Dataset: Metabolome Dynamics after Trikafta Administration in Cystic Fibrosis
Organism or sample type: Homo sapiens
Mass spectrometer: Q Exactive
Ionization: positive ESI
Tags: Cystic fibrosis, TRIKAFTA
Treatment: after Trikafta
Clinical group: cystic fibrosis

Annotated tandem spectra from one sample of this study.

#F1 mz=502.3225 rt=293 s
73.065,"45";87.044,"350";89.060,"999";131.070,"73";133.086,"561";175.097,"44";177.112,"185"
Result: Ion formula C22H48NO11+; adduct and structure open. (p = 1.00).
Possible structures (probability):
  NCCOCCOCCOCCOCCOCCOCCOCCOCCOCCOCCO as [M+H]+ 0.14
  C=COCCOCCOCCOCCOCCOCCOCCOCCOCCOCCO as [M+NH4]+ 0.14
  1,4,7,10,13,16,19,22,25,28,31-undecaoxacyclotritriacontane, C1COCCOCCOCCOCCOCCOCCOCCOCCOCCOCCO1 as [M+NH4]+ 0.06
  CC(C)(C)OC(=O)COCCOCCOCCOCCOCCOCCOCCOCCO as [M+NH4]+ 0.03
  not listed 0.63
Peak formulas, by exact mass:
  177.112 = C8H17O4+
  175.097 = C8H15O4+
  133.086 = C6H13O3+
  131.070 = C6H11O3+
  89.060 = C4H9O2+
  87.044 = C4H7O2+
  73.065 = C4H9O+

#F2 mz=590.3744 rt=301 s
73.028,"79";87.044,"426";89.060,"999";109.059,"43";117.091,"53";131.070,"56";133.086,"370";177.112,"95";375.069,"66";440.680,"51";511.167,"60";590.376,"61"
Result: C26H56NO13+; most likely C26H52O13 as [M+NH4]+. No structure assigned. (p = 0.93).
Possible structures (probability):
  CC(C)(C)OC(=O)COCCOCCOCCOCCOCCOCCOCCOCCOCCOCCO as [M+NH4]+ 0.19
  NCCOCCOCCOCCOCCOCCOCCOCCOCCOCCOCCOCCOCCO as [M+H]+ 0.07
  CCOCCOCCOCCOCCOCCOCCOCCOCCOCCOCCOCCC(=O)OC as [M+NH4]+ 0.05
  OCCOCCOCCOCCOCCOCCNCCOCCOCCOCCOCCOCCOCCO as [M+H]+ 0.04
  C1COCCOCCOCCOCCOCCOCCOCCOCCOCCOCCOCCOCCO1 as [M+NH4]+ 0.04
  not listed 0.61
Peak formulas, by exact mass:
  590.376 = C26H56NO13+ precursor
  177.112 = C8H17O4+
  133.086 = C6H13O3+
  131.070 = C6H11O3+
  117.091 = C6H13O2+
  89.060 = C4H9O2+
  87.044 = C4H7O2+
  73.028 = C3H5O2+

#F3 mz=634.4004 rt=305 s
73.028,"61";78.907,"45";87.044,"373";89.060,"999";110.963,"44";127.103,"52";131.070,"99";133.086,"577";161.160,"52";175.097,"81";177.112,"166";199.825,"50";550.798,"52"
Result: C28H60NO14+; most likely C28H56O14 as [M+NH4]+. No structure assigned. (p = 0.95).
Possible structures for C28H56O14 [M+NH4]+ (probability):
  CCOCCOCCOCCOCCOCCOCCOCCOCCOCCOCCOCCOCCOC(C)=O 0.34
  CC(C)(C)OC(=O)COCCOCCOCCOCCOCCOCCOCCOCCOCCOCCOCCO 0.32
  not listed 0.34
Peak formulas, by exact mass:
  177.112 = C8H17O4+
  175.097 = C8H15O4+
  133.086 = C6H13O3+
  131.070 = C6H11O3+
  89.060 = C4H9O2+
  87.044 = C4H7O2+
  73.028 = C3H5O2+

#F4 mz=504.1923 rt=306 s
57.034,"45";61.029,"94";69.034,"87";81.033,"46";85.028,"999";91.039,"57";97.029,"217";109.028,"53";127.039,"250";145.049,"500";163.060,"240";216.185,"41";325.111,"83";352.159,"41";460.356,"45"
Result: C18H34NO15+; most likely C18H30O15 as [M+NH4]+. No structure assigned. (p = 0.97).
Peak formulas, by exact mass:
  163.060 = C6H11O5+
  145.049 = C6H9O4+
  127.039 = C6H7O3+
  109.028 = C6H5O2+
  97.029 = C5H5O2+
  91.039 = C3H7O3+
  85.028 = C4H5O2+
  81.033 = C5H5O+
  69.034 = C4H5O+
  61.029 = C2H5O2+
  57.034 = C3H5O+

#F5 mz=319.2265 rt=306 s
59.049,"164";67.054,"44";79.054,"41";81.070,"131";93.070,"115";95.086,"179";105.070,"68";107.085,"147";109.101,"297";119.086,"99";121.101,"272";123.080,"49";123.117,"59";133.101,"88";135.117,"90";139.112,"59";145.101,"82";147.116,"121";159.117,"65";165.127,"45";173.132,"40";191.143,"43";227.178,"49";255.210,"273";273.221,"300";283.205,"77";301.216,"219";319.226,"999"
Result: Ion formula C20H31O3+; adduct and structure open. (p = 1.00).
Peak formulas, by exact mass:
  319.226 = C20H31O3+ precursor
  301.216 = C20H29O2+ loss of H2O
  273.221 = C19H29O+ loss of CH2O2
  255.210 = C19H27+ loss of CH2O2 + H2O
  191.143 = C13H19O+
  173.132 = C13H17+
  165.127 = C11H17O+
  159.117 = C12H15+
  147.116 = C11H15+
  145.101 = C11H13+
  139.112 = C9H15O+
  135.117 = C10H15+
  133.101 = C10H13+
  123.117 = C9H15+
  123.080 = C8H11O+
  121.101 = C9H13+
  119.086 = C9H11+
  109.101 = C8H13+
  107.085 = C8H11+
  105.070 = C8H9+
  95.086 = C7H11+
  93.070 = C7H9+
  81.070 = C6H9+
  79.054 = C6H7+
  67.054 = C5H7+
  59.049 = C3H7O+

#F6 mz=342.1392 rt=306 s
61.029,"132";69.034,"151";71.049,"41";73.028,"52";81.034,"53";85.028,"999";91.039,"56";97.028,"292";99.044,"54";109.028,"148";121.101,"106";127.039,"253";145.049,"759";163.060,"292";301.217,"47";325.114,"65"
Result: C12H24NO10+; most likely C12H20O10 as [M+NH4]+. No structure assigned. (p = 0.96).
Possible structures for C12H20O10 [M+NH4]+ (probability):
  bis-fructose 2',1:2,1'-dianhydride, OCC1OC2(COC3(CO2)OC(CO)C(O)C3O)C(O)C1O 0.11
  OCC1OC(O)C(O)C(O)C1OC1OC2COC(C2O)C1O 0.10
  OCC1OC2OCC3(OCC(O)C(O)C3O)OC2C(O)C1O 0.10
  OCC1OC2OC3C(OC(CO)C(O)C3O)OC2C(O)C1O 0.10
  OCC1OC2OCC3(OC(CO)C(O)C3O)OC2C(O)C1O 0.09
  not listed 0.50
Peak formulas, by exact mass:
  325.114 = C12H21O10+ loss of NH3
  163.060 = C6H11O5+
  145.049 = C6H9O4+
  127.039 = C6H7O3+
  121.101 = C9H13+
  109.028 = C6H5O2+
  99.044 = C5H7O2+
  97.028 = C5H5O2+
  91.039 = C3H7O3+
  85.028 = C4H5O2+
  81.034 = C5H5O+
  73.028 = C3H5O2+
  71.049 = C4H7O+
  69.034 = C4H5O+
  61.029 = C2H5O2+

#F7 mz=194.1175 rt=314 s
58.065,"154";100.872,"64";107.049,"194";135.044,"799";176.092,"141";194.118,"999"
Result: C11H16NO2+; most likely C11H15NO2 as [M+H]+. No structure assigned. (p = 0.97).
Possible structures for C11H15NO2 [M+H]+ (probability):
  Butyl 4-aminobenzoate, CCCCOC(=O)c1ccc(N)cc1 0.32
  pentyl pyridine-4-carboxylate, CCCCCOC(=O)c1ccncc1 0.13
  not listed 0.55
Peak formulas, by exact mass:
  194.118 = C11H16NO2+ precursor
  135.044 = C8H7O2+ loss of C3H9N
  107.049 = C7H7O+ loss of C4H9NO
  58.065 = C3H8N+

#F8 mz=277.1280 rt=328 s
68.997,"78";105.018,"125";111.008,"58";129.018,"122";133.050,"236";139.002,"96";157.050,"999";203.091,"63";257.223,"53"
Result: [M+H]+ of Triethyl citrate (C12H20O7); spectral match. CCOC(=O)CC(O)(CC(=O)OCC)C(=O)OCC Regioisomers cannot be ruled out by MS2.
Peak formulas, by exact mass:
  203.091 = C9H15O5+ loss of C3H6O2
  157.050 = C7H9O4+
  133.050 = C5H9O4+
  129.018 = C5H5O4+
  111.008 = C5H3O3+
  105.018 = C3H5O4+
  68.997 = C3HO2+

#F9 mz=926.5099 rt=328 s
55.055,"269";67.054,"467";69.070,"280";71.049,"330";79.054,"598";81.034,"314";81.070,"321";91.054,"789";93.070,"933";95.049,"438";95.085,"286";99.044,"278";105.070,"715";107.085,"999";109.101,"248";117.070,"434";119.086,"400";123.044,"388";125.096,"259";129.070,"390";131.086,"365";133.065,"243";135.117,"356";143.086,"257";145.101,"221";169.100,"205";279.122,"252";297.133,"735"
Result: Formula C47H75NO17, ion [M+H]+. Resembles Nystatin (C12CC(OC3OC(C)C(O)C(N)C3O)C=CC=CC=CC=CCCC=CC=CC(C)C(O)C(C)C(C)OC(=O)CC(O)CC(O)CC(O)CCC(O)C(O)CC(O)(CC(O)C1C(=O)O)O2) but not peak for peak; possibly an isomer.
Peak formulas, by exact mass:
  297.133 = C15H21O6+
  279.122 = C15H19O5+
  169.100 = C13H13+
  145.101 = C11H13+
  143.086 = C11H11+
  135.117 = C10H15+
  133.065 = C9H9O+
  131.086 = C10H11+
  129.070 = C10H9+
  123.044 = C7H7O2+
  119.086 = C9H11+
  117.070 = C9H9+
  109.101 = C8H13+
  107.085 = C8H11+
  105.070 = C8H9+
  99.044 = C5H7O2+
  95.085 = C7H11+
  95.049 = C6H7O+
  93.070 = C7H9+
  91.054 = C7H7+
  81.070 = C6H9+
  81.034 = C5H5O+
  79.054 = C6H7+
  71.049 = C4H7O+
  67.054 = C5H7+

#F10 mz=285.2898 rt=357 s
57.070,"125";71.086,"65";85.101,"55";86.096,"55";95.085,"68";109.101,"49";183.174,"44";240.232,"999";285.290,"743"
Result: [M+H]+ of C17H36N2O. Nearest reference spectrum N-[3-(Dimethylamino)propyl]dodecanamide, CCCCCCCCCCCC(=O)NCCCN(C)C; the fit is partial, so an isomer is as likely. The spectrum does not place double bonds or branches.
Peak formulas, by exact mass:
  285.290 = C17H37N2O+ precursor
  240.232 = C15H30NO+ loss of C2H7N
  183.174 = C12H23O+
  109.101 = C8H13+
  95.085 = C7H11+
  86.096 = C5H12N+
  85.101 = C6H13+
  71.086 = C5H11+
  57.070 = C4H9+

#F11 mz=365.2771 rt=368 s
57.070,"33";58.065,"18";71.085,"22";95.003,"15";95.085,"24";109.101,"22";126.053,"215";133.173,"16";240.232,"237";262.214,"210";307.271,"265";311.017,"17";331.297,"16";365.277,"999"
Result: [M+Na]+ of C19H38N2O3: Lauramidopropyl betaine, CCCCCCCCCCCC(=O)NCCC[N+](C)(C)CC(=O)[O-], or an isomer much like it. (p = 0.93).
Possible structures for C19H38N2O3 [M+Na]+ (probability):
  Lauramidopropyl betaine, CCCCCCCCCCCC(=O)NCCC[N+](C)(C)CC(=O)[O-] 0.93
  not listed 0.07
Peak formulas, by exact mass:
  365.277 = C19H38N2NaO3+ precursor
  307.271 = C17H36N2NaO+ loss of C2H2O2
  262.214 = C15H29NNaO+
  240.232 = C15H30NO+
  126.053 = C4H9NNaO2+
  109.101 = C8H13+
  95.085 = C7H11+
  71.085 = C5H11+
  58.065 = C3H8N+
  57.070 = C4H9+

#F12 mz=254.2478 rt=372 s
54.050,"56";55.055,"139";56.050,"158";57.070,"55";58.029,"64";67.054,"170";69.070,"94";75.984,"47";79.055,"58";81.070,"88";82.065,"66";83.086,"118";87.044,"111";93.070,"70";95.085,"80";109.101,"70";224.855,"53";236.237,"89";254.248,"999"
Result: Ion formula C16H32NO+; adduct and structure open. (p = 0.99).
Peak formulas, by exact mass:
  254.248 = C16H32NO+ precursor
  236.237 = C16H30N+ loss of H2O
  109.101 = C8H13+
  95.085 = C7H11+
  93.070 = C7H9+
  83.086 = C6H11+
  82.065 = C5H8N+
  81.070 = C6H9+
  79.055 = C6H7+
  69.070 = C5H9+
  67.054 = C5H7+
  58.029 = C2H4NO+
  57.070 = C4H9+
  56.050 = C3H6N+
  55.055 = C4H7+

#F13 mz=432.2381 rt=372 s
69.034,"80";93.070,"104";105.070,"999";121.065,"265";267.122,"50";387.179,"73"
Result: Best ion formula, uncertain: C24H34NO6+. (p = 0.85).
Peak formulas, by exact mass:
  387.179 = C22H27O6+ loss of C2H7N
  267.122 = C14H19O5+
  121.065 = C8H9O+
  105.070 = C8H9+
  93.070 = C7H9+
  69.034 = C4H5O+

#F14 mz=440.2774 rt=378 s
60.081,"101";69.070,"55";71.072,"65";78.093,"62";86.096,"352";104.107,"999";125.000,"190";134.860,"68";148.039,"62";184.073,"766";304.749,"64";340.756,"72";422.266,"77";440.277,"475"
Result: Fragments are those of a lysophosphatidylcholine. Mass fits LPC 12:0, C20H42NO7P, as [M+H]+.
Peak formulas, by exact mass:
  440.277 = C20H43NO7P+ precursor
  422.266 = C20H41NO6P+ loss of H2O
  184.073 = C5H15NO4P+
  148.039 = C8H6NO2+
  125.000 = C2H6O4P+
  104.107 = C5H14NO+
  86.096 = C5H12N+
  69.070 = C5H9+
  60.081 = C3H10N+

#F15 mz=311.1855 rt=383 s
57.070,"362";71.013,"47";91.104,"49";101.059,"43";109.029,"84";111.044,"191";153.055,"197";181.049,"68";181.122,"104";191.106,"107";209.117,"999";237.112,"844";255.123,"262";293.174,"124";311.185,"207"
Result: Ion formula C17H27O5+; adduct and structure open. (p = 0.99).
Peak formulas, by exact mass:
  311.185 = C17H27O5+ precursor
  293.174 = C17H25O4+ loss of H2O
  255.123 = C13H19O5+ loss of C4H8
  237.112 = C13H17O4+ loss of C4H10O
  209.117 = C12H17O3+
  191.106 = C12H15O2+
  181.122 = C11H17O2+
  181.049 = C9H9O4+
  153.055 = C8H9O3+
  111.044 = C6H7O2+
  109.029 = C6H5O2+
  101.059 = C5H9O2+
  71.013 = C3H3O2+
  57.070 = C4H9+

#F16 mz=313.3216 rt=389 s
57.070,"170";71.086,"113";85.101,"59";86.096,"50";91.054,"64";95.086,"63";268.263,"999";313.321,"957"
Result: C19H41N2O+; most likely C19H40N2O as [M+H]+. No structure assigned. (p = 0.86).
Possible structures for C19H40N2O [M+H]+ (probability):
  N-[3-(dimethylamino)propyl]tetradecanamide, CCCCCCCCCCCCCC(=O)NCCCN(C)C 0.13
  not listed 0.87
Peak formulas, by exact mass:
  313.321 = C19H41N2O+ precursor
  268.263 = C17H34NO+ loss of C2H7N
  95.086 = C7H11+
  91.054 = C7H7+
  86.096 = C5H12N+
  85.101 = C6H13+
  71.086 = C5H11+
  57.070 = C4H9+

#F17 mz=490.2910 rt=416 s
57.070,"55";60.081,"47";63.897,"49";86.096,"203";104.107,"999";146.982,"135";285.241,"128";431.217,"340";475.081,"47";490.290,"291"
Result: Lipid LPC 14:0 (C22H46NO7P, [M+Na]+), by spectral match. The spectrum gives chain length, not branching or attachment site.
Peak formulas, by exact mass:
  490.290 = C22H46NNaO7P+ precursor
  431.217 = C19H37NaO7P+ loss of C3H9N
  285.241 = C17H33O3+
  146.982 = C2H5NaO4P+
  104.107 = C5H14NO+
  86.096 = C5H12N+

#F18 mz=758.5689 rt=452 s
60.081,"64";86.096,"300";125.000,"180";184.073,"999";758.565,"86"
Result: Level 3: PC 34:2 | C42H80NO8P | [M+H]+.
Peak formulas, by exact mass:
  758.565 = C42H81NO8P+ precursor
  184.073 = C5H15NO4P+
  125.000 = C2H6O4P+
  86.096 = C5H12N+
  60.081 = C3H10N+

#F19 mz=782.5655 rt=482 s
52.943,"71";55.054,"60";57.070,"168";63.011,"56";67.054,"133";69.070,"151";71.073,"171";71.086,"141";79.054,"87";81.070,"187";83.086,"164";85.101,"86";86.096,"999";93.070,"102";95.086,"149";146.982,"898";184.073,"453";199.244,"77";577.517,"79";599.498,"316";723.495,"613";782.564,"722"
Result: Best ion formula, uncertain: C42H82NNaO8P+. (p = 0.64).
Peak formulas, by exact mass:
  782.564 = C42H82NNaO8P+ precursor
  723.495 = C39H73NaO8P+ loss of C3H9N
  146.982 = C2H5NaO4P+
  95.086 = C7H11+
  93.070 = C7H9+
  86.096 = C5H12N+
  85.101 = C6H13+
  83.086 = C6H11+
  81.070 = C6H9+
  79.054 = C6H7+
  71.086 = C5H11+
  69.070 = C5H9+
  67.054 = C5H7+
  57.070 = C4H9+
  55.054 = C4H7+
